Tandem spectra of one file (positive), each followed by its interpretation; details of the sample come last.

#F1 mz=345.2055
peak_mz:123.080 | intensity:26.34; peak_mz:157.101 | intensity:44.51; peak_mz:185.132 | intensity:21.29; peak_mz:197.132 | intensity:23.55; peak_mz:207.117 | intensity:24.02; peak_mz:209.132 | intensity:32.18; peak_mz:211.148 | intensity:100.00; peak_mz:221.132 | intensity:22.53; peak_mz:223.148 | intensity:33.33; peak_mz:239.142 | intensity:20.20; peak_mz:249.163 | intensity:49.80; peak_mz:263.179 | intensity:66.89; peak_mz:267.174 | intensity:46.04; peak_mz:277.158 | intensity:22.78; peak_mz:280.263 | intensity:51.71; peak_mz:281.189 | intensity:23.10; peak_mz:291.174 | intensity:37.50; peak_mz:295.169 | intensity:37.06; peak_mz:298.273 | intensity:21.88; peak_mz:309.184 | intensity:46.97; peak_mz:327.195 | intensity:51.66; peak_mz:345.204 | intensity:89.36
Ion formula C21H29O4+; adduct and structure open. It comes off at 5.1 min.
Chance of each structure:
- CC12C=CC=CC1=CCC1C2C(O)CC2(C)C1CCC2(O)C(=O)CO as [M+H]+: 10%
- Stizophyllin, CC(=O)C1=CCC2C3=CCC4=CC(O)C(O)CC4(C)C3CC(O)C12C as [M+H]+: 6%
- CC12CCC(O)CC1=CC=C1C2C(O)CC2(C)C1CCC2(O)C(=O)CO as [M+H-H2O]+: 4%
- other: 80%

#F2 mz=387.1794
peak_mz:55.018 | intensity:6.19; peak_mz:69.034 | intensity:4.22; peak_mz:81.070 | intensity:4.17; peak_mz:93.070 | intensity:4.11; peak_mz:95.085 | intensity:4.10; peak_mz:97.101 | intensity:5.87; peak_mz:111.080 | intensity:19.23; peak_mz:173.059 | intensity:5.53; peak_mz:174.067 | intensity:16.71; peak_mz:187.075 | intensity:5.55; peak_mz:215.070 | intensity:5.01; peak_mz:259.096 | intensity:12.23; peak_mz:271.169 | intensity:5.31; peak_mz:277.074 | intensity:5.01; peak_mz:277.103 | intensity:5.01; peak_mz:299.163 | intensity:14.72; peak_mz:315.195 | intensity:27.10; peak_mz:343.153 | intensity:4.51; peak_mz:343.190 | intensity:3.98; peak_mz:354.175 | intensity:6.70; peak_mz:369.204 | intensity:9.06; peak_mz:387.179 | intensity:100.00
Ion formula C22H27O6+; adduct and structure open. It comes off at 5.1 min.

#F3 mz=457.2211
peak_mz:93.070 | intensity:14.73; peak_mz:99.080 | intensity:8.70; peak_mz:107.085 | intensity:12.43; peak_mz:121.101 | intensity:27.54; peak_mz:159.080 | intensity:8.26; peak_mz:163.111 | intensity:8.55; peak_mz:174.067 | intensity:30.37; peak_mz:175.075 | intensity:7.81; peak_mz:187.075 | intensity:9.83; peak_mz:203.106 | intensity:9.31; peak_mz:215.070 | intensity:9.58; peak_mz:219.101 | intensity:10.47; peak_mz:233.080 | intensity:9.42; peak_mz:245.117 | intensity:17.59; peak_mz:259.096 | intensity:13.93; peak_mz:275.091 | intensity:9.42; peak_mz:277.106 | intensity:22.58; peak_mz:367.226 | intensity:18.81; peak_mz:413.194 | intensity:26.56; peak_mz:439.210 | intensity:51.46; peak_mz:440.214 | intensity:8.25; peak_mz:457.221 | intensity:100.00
Best ion formula, uncertain: C26H33O7+. It comes off at 5.1 min.

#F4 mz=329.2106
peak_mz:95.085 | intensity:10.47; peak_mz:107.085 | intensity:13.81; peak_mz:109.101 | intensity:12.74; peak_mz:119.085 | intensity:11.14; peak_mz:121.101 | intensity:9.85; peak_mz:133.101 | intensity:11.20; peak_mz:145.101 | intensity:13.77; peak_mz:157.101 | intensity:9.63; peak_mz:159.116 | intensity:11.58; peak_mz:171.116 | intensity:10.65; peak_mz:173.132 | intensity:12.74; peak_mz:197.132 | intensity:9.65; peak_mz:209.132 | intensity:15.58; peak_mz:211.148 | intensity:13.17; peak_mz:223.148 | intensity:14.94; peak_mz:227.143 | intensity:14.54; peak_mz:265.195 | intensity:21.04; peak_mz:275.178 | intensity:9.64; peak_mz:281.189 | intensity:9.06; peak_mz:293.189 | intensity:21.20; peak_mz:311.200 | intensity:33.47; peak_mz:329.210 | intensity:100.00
Ion formula C21H29O3+; adduct and structure open. It comes off at 5.1 min.

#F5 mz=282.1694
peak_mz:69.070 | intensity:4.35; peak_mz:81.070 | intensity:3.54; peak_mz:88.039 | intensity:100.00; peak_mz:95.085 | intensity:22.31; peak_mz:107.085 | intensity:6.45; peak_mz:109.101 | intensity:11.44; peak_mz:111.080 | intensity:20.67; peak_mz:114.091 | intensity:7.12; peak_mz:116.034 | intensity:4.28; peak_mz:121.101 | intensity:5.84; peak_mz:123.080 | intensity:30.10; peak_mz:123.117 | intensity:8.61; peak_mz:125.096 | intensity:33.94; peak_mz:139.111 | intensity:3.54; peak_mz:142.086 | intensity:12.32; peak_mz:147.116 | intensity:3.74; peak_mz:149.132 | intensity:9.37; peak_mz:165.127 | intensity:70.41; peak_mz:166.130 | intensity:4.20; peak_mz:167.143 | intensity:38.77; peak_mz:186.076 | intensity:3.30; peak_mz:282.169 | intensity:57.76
Ion formula C15H24NO4+; adduct and structure open. Class: Carboxylic acids and derivatives. It comes off at 5.2 min.

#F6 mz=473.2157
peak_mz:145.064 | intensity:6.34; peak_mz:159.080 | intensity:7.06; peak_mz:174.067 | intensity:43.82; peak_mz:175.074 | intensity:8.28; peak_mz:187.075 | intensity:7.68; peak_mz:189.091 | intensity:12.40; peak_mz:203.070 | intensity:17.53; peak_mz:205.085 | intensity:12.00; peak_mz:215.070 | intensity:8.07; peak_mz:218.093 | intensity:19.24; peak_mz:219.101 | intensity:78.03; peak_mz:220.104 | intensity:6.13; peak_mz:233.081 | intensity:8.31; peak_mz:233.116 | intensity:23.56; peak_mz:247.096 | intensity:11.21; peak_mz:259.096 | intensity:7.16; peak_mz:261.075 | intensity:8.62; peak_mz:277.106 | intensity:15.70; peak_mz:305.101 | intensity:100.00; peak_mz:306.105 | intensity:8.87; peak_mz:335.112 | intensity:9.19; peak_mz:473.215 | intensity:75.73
Ion formula C26H33O8+; adduct and structure open. It comes off at 5.2 min.

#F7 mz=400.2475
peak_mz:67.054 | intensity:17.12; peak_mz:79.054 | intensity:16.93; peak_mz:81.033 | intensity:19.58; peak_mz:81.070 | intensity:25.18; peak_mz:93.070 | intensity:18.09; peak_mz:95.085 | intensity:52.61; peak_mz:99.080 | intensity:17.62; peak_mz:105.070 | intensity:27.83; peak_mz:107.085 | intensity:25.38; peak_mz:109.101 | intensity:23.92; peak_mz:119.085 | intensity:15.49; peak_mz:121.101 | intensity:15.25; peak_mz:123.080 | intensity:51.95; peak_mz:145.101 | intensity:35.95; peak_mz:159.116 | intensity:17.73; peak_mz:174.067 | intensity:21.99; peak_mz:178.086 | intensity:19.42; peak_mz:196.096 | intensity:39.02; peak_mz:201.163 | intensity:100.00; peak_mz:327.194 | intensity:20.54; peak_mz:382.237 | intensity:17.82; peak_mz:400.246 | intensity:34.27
[M+H]+ of C24H33NO4. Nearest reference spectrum Altersetin, CC=CC=CC1C=CC2CC(C)CCC2C1(C)C(O)=C1C(=O)C(C(C)O)N=C1O; the fit is partial, so an isomer is as likely. The isomer CC=CC=CC1C=CC2CC(C)CCC2C1(C)C(=O)c1c(O)[nH]c(C(C)O)c1O fits about as well. It comes off at 5.2 min.

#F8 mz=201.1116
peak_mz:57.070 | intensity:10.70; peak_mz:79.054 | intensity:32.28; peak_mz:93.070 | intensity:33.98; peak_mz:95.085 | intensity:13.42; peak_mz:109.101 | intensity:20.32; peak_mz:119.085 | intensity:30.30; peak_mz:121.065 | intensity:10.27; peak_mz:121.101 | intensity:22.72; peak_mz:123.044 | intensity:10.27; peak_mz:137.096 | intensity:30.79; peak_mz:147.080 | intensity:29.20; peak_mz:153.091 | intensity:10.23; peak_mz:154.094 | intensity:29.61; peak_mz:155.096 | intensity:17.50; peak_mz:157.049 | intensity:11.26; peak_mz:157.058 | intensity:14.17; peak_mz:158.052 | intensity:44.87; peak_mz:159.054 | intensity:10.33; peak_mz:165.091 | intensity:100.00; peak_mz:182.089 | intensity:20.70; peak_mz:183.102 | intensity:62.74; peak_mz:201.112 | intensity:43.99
Ion C10H17O4+, likely [M+H]+ of C10H16O4; structure open. It comes off at 5.2 min.

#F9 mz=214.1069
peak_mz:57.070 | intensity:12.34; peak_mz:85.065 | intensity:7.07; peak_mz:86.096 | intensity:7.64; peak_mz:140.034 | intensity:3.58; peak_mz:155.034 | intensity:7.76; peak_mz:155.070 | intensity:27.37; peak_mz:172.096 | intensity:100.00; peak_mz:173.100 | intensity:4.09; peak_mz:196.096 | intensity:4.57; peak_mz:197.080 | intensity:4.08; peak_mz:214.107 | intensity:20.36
Ion formula C10H16NO4+; adduct and structure open. It comes off at 5.2 min.

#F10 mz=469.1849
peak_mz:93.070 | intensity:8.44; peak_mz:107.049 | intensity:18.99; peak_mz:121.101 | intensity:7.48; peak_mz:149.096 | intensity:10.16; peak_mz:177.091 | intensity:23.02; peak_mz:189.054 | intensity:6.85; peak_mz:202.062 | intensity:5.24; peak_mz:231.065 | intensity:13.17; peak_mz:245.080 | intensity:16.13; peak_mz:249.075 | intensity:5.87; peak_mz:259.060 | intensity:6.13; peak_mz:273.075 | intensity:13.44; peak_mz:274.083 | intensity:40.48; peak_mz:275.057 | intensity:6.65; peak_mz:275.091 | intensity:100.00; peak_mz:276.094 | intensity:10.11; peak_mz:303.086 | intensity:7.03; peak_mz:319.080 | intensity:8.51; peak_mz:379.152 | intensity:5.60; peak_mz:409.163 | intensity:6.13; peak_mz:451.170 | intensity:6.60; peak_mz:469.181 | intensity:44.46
Ion formula C26H29O8+; adduct and structure open. It comes off at 5.2 min.

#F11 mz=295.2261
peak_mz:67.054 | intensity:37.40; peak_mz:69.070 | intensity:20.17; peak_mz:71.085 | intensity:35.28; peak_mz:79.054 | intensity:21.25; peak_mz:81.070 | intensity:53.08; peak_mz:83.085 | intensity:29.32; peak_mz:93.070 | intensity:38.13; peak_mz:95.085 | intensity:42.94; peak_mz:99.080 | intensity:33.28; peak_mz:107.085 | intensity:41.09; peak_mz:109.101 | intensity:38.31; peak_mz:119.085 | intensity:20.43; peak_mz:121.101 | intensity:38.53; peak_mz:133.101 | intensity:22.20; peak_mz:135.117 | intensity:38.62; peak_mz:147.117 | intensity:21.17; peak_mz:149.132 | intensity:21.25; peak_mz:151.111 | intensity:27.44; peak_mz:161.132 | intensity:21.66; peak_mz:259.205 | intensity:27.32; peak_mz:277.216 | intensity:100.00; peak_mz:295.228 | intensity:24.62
Ion formula C18H31O3+; adduct and structure open. It comes off at 5.2 min.

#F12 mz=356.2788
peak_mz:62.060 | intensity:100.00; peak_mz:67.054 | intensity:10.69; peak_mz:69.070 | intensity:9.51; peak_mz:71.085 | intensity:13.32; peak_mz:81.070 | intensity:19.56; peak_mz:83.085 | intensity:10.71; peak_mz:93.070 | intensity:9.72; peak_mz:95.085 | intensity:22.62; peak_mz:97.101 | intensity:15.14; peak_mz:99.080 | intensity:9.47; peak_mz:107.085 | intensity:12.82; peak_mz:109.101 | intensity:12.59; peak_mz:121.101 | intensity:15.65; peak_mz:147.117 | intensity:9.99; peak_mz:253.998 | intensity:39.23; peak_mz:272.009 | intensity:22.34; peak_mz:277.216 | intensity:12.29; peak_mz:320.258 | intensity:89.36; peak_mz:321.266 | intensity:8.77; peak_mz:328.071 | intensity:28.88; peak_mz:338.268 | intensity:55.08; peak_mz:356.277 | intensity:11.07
Ion C20H38NO4+, likely [M+H]+ of C20H37NO4; structure open. It comes off at 5.3 min.

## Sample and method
Species: Alternaria
Acquired on: Q Exactive
Study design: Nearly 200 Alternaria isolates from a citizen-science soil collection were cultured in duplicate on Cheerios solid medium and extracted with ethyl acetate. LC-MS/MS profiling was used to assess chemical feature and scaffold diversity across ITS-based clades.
Extract: ethyl acetate
Material: fungal culture extract
Time: 3 weeks
Method: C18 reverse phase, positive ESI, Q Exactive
Project: Chemical and Genetic Fungal Diversity
Tags: LCMS, ALTERNARIA
